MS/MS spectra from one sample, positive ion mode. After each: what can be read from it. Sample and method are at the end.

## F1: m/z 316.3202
- 53.0025 6
- 55.0545 5
- 57.0701 116 "C4H9+"
- 60.0445 8
- 70.0651 116
- 71.0855 60 "C5H11+"
- 81.0699 6
- 85.1011 27 "C6H13+"
- 86.0963 6
- 88.0755 202
- 95.0852 6
- 102.0912 11
- 106.0861 238
- 280.2363 7
- 298.3096 19 "C19H40NO+"
- 316.3202 999 "C19H42NO2+ (precursor)"
Call: Composition C19H42NO2+; not identified further. Confidence 1.00. RT 2.8 min.

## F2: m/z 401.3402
- 67.0543 168 "C5H7+"
- 69.0699 152 "C5H9+"
- 81.0698 430 "C6H9+"
- 93.0697 275 "C7H9+"
- 95.0853 374 "C7H11+"
- 105.0697 220 "C8H9+"
- 107.0854 333 "C8H11+"
- 109.1010 344 "C8H13+"
- 119.0853 209 "C9H11+"
- 121.1010 291 "C9H13+"
- 127.1115 211 "C8H15O+"
- 133.1009 231 "C10H13+"
- 135.0802 190 "C9H11O+"
- 135.1165 257 "C10H15+"
- 145.1010 152 "C11H13+"
- 147.1165 224 "C11H15+"
- 159.1165 178 "C12H15+"
- 161.1320 188 "C12H17+"
- 201.1634 143 "C15H21+"
- 365.3197 371 "C27H41+"
- 383.3303 999 "C27H43O+"
- 401.3417 245 "C27H45O2+ (precursor)"
Call: Composition C27H45O2+; not identified further. Class: Steroids and steroid derivatives. Confidence 1.00. RT 2.9 min.
Structure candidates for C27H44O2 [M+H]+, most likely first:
CC(C)C(=O)CCC(C)C1CCC2C3=CCC4CC(O)CCC4(C)C3CCC21C (0.06)
CC(CCC1OC1(C)C)C1CCC2C3C=CC4CC(O)CCC4(C)C3CCC12C (0.04)
CC(C)C(=O)CCC(C)C1CCC2C1CCC1C2CC=C2CC(C)(O)CCC21C (0.04)
something else (0.86)

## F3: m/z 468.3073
- 57.0701 32
- 60.0809 165 "C3H10N+"
- 71.0729 49
- 86.0962 505 "C5H12N+"
- 95.0853 21
- 98.9839 37
- 104.1068 946 "C5H14NO+"
- 124.9996 289 "C2H6O4P+"
- 184.0730 999 "C5H15NO4P+"
- 285.2420 26
- 450.2968 93 "C22H45NO6P+"
- 468.3072 368 "C22H47NO7P+ (precursor)"
Call: [M+H]+ of LPC 14:0, C22H46NO7P (rule-based lipid annotation). Branching and the place of the chain on the backbone are not determined. RT 2.8 min.

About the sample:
Species: Mus musculus
MS platform: Q Exactive
Preparation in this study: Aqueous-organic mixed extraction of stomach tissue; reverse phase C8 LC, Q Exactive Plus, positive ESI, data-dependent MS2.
Run details: health: Chagas disease (infected); material: stomach tissue; stomach position: right; time: 89 days; method: C8 reverse phase, positive ESI, Q Exactive Plus, ddMS2
Project: Mice GIMap Stomach Positive
MassIVE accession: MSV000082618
